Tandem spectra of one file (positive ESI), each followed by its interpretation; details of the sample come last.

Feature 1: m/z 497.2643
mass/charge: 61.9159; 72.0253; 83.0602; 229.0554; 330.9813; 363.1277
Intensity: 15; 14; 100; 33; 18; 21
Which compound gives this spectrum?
Not annotated. It comes off at 1.1 min. Energy setting: 30.

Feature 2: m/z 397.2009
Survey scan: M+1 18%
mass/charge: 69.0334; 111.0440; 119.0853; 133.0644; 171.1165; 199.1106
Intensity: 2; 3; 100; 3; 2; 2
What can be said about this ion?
The ion is C24H29O5+. It comes off at 1.1 min. Energy setting: 30.
Structure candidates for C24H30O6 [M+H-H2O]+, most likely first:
- Dimethyldibenzylidene sorbitol, Cc1ccc(C2OC3COC(c4ccc(C)c(C)c4)OC3C(C(O)CO)O2)cc1C, p=0.21
- Cc1ccc(C)c(C2OC3COC(c4cc(C)ccc4C)OC3C(C(O)CO)O2)c1, p=0.07
- something else, p=0.72
Peaks:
- 119.0853: C9H11+

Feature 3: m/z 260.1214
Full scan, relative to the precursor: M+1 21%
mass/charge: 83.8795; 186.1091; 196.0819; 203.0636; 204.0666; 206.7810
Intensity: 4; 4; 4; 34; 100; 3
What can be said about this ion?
No annotation. It comes off at 1.2 min. Energy setting: 30.

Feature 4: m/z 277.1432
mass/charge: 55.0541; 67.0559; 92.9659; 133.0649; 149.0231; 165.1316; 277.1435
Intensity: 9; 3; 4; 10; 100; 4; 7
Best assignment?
The ion is C16H21O4+. It comes off at 1.2 min. Energy setting: 30.
Peaks:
- 277.1435: precursor
- 149.0231: C8H5O3+
- 133.0649: C9H9O+
- 55.0541: C4H7+

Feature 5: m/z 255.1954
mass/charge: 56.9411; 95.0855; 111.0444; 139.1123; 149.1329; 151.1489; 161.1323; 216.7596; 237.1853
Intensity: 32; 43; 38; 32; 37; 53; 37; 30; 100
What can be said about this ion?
The ion is C15H27O3+. It comes off at 1.2 min. Energy setting: 30.
Peaks:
- 237.1853: C15H25O2+
- 161.1323: C12H17+
- 149.1329: C11H17+
- 139.1123: C9H15O+
- 111.0444: C6H7O2+
- 95.0855: C7H11+

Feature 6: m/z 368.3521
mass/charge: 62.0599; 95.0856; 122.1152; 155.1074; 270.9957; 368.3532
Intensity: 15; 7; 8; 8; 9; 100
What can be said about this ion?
Lipid: NAE 21:1 (C23H45NO2, [M+H]+). Double-bond position and branching are not determined. It comes off at 1.2 min. Energy setting: 30.
Peaks:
- 368.3532: precursor
- 95.0856: C7H11+
- 62.0599: C2H8NO+

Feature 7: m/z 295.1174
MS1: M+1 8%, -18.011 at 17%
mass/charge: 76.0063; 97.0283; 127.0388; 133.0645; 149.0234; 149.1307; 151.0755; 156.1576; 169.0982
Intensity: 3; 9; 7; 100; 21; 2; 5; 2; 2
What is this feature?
The ion is C15H19O6+. It comes off at 1.2 min. Energy setting: 30.
Peaks:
- 151.0755: C9H11O2+
- 149.0234: C8H5O3+
- 133.0645: C9H9O+
- 127.0388: C6H7O3+
- 97.0283: C5H5O2+

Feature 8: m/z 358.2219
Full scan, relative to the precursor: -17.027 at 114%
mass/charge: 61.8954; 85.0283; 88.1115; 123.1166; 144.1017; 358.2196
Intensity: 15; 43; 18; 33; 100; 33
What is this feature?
Fragments are those of a acylcarnitine. Mass fits CAR 11:2;O2, C18H31NO6, as [M+H]+. Only the carbons, unsaturation and extra oxygens of the chain are known. It comes off at 1.2 min. Energy setting: 30.
Peaks:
- 358.2196: precursor
- 144.1017: C7H14NO2+
- 123.1166: C9H15+
- 88.1115: C5H14N+
- 85.0283: C4H5O2+

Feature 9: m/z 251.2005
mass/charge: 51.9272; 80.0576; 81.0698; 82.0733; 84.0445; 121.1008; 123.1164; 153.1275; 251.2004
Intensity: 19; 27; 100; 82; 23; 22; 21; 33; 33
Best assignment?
The ion is C16H27O2+. It comes off at 1.2 min. Energy setting: 30.
Peaks:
- 251.2004: precursor
- 153.1275: C10H17O+
- 123.1164: C9H15+
- 121.1008: C9H13+
- 81.0698: C6H9+

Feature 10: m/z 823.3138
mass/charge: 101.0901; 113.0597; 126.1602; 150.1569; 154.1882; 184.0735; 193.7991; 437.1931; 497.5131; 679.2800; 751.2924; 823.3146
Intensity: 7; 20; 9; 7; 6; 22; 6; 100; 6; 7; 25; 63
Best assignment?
Unknown. It comes off at 1.2 min. Energy setting: 30.

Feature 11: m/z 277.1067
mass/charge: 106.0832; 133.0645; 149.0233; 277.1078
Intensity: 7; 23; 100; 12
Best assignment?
The ion is C15H17O5+. Likely class: Benzene and substituted derivatives. It comes off at 1.2 min. Energy setting: 30.
Peaks:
- 277.1078: precursor
- 149.0233: C8H5O3+
- 133.0645: C9H9O+

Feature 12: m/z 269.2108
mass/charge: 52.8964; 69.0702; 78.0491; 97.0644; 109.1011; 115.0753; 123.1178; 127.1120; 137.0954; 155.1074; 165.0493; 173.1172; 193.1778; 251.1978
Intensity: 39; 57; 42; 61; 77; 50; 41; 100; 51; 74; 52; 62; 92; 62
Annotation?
The ion is C16H29O3+. It comes off at 1.2 min. Energy setting: 30.
Peaks:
- 173.1172: C9H17O3+
- 155.1074: C9H15O2+
- 137.0954: C9H13O+
- 127.1120: C8H15O+
- 115.0753: C6H11O2+
- 109.1011: C8H13+
- 97.0644: C6H9O+
- 69.0702: C5H9+

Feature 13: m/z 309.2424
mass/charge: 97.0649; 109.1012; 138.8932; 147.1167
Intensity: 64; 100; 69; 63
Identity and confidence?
The ion is C19H33O3+. It comes off at 1.2 min. Energy setting: 30.
Structure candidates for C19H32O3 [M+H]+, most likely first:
- C=CCCCCCC(OC(C)=O)C(O)CC=CCC=CCC, p=0.09
- CC=CCCC=C(C)C(C)CCCCCC(=O)OCC1CO1, p=0.04
- something else, p=0.87
Peaks:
- 147.1167: C11H15+
- 109.1012: C8H13+
- 97.0649: C6H9O+

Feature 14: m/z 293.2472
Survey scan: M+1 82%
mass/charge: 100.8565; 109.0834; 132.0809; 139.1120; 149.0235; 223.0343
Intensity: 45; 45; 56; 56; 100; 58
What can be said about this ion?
Unknown. It comes off at 1.2 min. Energy setting: 30.

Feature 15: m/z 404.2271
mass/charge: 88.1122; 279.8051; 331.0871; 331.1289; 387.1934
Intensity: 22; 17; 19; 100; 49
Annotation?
No annotation. It comes off at 1.2 min. Energy setting: 30.

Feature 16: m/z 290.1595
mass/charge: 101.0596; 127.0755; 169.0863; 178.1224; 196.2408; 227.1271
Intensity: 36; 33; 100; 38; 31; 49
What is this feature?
The ion is C13H24NO6+. It comes off at 1.3 min. Energy setting: 30.
Peaks:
- 227.1271: C12H19O4+
- 178.1224: C11H16NO+
- 169.0863: C9H13O3+
- 127.0755: C7H11O2+
- 101.0596: C5H9O2+

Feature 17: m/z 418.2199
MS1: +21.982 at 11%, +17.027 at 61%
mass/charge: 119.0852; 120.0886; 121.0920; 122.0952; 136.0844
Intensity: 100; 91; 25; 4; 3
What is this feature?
Not annotated. It comes off at 1.3 min. Energy setting: 30.

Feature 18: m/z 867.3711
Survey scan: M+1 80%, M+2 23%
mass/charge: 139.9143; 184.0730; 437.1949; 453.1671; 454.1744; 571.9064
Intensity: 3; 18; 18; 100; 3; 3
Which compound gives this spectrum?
No annotation. It comes off at 1.3 min. Energy setting: 30.

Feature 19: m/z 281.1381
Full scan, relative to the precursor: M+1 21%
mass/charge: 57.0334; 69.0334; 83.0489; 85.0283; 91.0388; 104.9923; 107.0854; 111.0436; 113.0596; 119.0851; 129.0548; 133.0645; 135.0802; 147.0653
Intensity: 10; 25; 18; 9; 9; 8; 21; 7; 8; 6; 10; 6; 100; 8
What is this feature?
The ion is C15H21O5+. It comes off at 1.3 min. Energy setting: 30.
Structure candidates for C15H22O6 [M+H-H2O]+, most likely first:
- Cc1ccc(C2OC(CO)C(O)C(C(O)CO)O2)cc1C, p=0.27
- Cc1ccc(C2OCC(O)C(C(O)C(O)CO)O2)cc1C, p=0.09
- Cc1ccc(C2OCC(O)C(C(O)C(O)CO)O2)c(C)c1, p=0.07
- something else, p=0.57
Peaks:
- 147.0653: C6H11O4+
- 135.0802: C9H11O+
- 133.0645: C9H9O+
- 129.0548: C6H9O3+
- 119.0851: C9H11+
- 113.0596: C6H9O2+
- 111.0436: C6H7O2+
- 107.0854: C8H11+
- 91.0388: C3H7O3+
- 85.0283: C4H5O2+
- 83.0489: C5H7O+
- 69.0334: C4H5O+
- 57.0334: C3H5O+

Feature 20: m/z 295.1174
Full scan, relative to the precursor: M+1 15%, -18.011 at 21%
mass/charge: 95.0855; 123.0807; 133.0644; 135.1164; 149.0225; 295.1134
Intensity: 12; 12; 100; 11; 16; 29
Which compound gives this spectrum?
The ion is C15H19O6+. It comes off at 1.3 min. Energy setting: 30.
Peaks:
- 149.0225: C8H5O3+
- 135.1164: C10H15+
- 133.0644: C9H9O+
- 123.0807: C8H11O+
- 95.0855: C7H11+

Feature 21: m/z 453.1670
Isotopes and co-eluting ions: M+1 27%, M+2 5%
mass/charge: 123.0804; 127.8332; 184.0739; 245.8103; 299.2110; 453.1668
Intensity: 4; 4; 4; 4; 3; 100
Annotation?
Not annotated. It comes off at 1.3 min. Energy setting: 30.

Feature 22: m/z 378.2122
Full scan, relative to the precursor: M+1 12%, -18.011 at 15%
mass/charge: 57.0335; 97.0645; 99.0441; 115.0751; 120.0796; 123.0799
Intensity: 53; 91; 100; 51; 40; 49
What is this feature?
The ion is C17H32NO8+. It comes off at 1.3 min. Energy setting: 30.
Peaks:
- 123.0799: C8H11O+
- 115.0751: C6H11O2+
- 99.0441: C5H7O2+
- 97.0645: C6H9O+
- 57.0335: C3H5O+

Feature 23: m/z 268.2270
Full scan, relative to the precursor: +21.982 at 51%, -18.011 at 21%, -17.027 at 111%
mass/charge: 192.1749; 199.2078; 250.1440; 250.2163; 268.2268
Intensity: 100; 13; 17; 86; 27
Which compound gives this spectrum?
The ion is C16H30NO2+. It comes off at 1.3 min. Energy setting: 30.
Peaks:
- 268.2268: precursor
- 250.2163: C16H28NO+
- 192.1749: C13H22N+

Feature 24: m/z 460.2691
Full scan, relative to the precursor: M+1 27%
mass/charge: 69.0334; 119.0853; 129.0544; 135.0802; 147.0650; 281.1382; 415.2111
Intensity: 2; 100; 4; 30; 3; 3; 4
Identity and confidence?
Formula only (level 4): ion C26H38NO6+; adduct uncertain. It comes off at 1.3 min. Energy setting: 30.
Peaks:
- 415.2111: C24H31O6+
- 135.0802: C9H11O+
- 129.0544: C6H9O3+
- 119.0853: C9H11+

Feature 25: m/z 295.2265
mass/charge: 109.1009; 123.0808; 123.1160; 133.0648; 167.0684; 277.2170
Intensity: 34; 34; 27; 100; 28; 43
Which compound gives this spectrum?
The ion is C18H31O3+. It comes off at 1.3 min. Energy setting: 30.
Peaks:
- 133.0648: C9H9O+
- 123.1160: C9H15+
- 123.0808: C8H11O+
- 109.1009: C8H13+

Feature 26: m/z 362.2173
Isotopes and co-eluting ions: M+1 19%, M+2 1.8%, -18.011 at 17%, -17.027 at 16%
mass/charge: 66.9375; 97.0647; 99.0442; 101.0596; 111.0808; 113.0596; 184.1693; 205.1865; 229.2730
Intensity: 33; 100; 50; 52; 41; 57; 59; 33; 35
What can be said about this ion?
The ion is C17H32NO7+. It comes off at 1.3 min. Energy setting: 30.
Peaks:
- 184.1693: C11H22NO+
- 113.0596: C6H9O2+
- 111.0808: C7H11O+
- 101.0596: C5H9O2+
- 99.0442: C5H7O2+
- 97.0647: C6H9O+

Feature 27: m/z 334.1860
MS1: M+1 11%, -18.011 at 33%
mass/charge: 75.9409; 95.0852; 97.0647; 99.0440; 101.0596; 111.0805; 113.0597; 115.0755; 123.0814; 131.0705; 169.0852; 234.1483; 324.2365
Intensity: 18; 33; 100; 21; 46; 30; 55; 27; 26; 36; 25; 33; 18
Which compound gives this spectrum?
The ion is C15H28NO7+. It comes off at 1.3 min. Energy setting: 30.
Peaks:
- 234.1483: C14H20NO2+
- 169.0852: C9H13O3+
- 131.0705: C6H11O3+
- 115.0755: C6H11O2+
- 113.0597: C6H9O2+
- 111.0805: C7H11O+
- 101.0596: C5H9O2+
- 99.0440: C5H7O2+
- 97.0647: C6H9O+
- 95.0852: C7H11+

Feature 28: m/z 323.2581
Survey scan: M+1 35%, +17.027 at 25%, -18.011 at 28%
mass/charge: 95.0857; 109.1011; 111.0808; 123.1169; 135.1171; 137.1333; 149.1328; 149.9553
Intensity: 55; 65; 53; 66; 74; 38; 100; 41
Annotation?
The ion is C20H35O3+. It comes off at 1.3 min. Energy setting: 30.
Peaks:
- 149.1328: C11H17+
- 135.1171: C10H15+
- 123.1169: C9H15+
- 111.0808: C7H11O+
- 109.1011: C8H13+
- 95.0857: C7H11+

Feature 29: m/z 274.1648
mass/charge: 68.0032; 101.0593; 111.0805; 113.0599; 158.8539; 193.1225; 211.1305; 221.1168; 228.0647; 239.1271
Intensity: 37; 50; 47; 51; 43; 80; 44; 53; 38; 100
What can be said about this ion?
C13H24NO5+; most likely C13H20O5 as [M+NH4]+. No structure assigned. It comes off at 1.3 min. Energy setting: 30.
Peaks:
- 239.1271: C13H19O4+
- 221.1168: C13H17O3+
- 193.1225: C12H17O2+
- 113.0599: C6H9O2+
- 111.0805: C7H11O+
- 101.0593: C5H9O2+

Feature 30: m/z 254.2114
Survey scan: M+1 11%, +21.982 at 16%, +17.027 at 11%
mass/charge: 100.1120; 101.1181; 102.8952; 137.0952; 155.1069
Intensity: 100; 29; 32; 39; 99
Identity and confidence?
The ion is C15H28NO2+. It comes off at 1.3 min. Energy setting: 30.
Peaks:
- 155.1069: C9H15O2+
- 137.0952: C9H13O+
- 100.1120: C6H14N+

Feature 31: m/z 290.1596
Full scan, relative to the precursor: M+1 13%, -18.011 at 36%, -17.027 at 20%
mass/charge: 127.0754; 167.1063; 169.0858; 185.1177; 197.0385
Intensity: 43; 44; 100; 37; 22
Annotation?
The ion is C13H24NO6+. It comes off at 1.4 min. Energy setting: 30.
Peaks:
- 185.1177: C10H17O3+
- 169.0858: C9H13O3+
- 167.1063: C10H15O2+
- 127.0754: C7H11O2+

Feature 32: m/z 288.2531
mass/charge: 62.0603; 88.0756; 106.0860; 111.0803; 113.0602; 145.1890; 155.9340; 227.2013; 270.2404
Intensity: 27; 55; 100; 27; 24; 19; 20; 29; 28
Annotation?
[M+H]+ of C16H33NO3: Lauryl diethanolamide, CCCCCCCCCCCC(=O)N(CCO)CCO, or an isomer much like it. Likely class: Fatty Acyls. It comes off at 1.4 min. Energy setting: 30.
Structure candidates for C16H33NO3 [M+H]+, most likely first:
- Lauryl diethanolamide, CCCCCCCCCCCC(=O)N(CCO)CCO, p=0.15
- something else, p=0.85
Peaks:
- 113.0602: C6H9O2+
- 111.0803: C7H11O+
- 106.0860: C4H12NO2+
- 88.0756: C4H10NO+
- 62.0603: C2H8NO+

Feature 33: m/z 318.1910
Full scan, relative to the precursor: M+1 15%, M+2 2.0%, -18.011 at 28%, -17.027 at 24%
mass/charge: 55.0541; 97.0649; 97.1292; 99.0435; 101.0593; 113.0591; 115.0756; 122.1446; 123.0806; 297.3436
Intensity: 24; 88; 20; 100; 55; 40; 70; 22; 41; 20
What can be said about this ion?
Ion formula probably C15H28NO6+. It comes off at 1.4 min. Energy setting: 30.
Peaks:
- 123.0806: C8H11O+
- 115.0756: C6H11O2+
- 113.0591: C6H9O2+
- 101.0593: C5H9O2+
- 99.0435: C5H7O2+
- 97.0649: C6H9O+
- 55.0541: C4H7+

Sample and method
Mass spectrometer: Thermo Orbitrap ID-X Tribrid
Method: positive mode lipidomics, C18
Run type: pooled QC
Sample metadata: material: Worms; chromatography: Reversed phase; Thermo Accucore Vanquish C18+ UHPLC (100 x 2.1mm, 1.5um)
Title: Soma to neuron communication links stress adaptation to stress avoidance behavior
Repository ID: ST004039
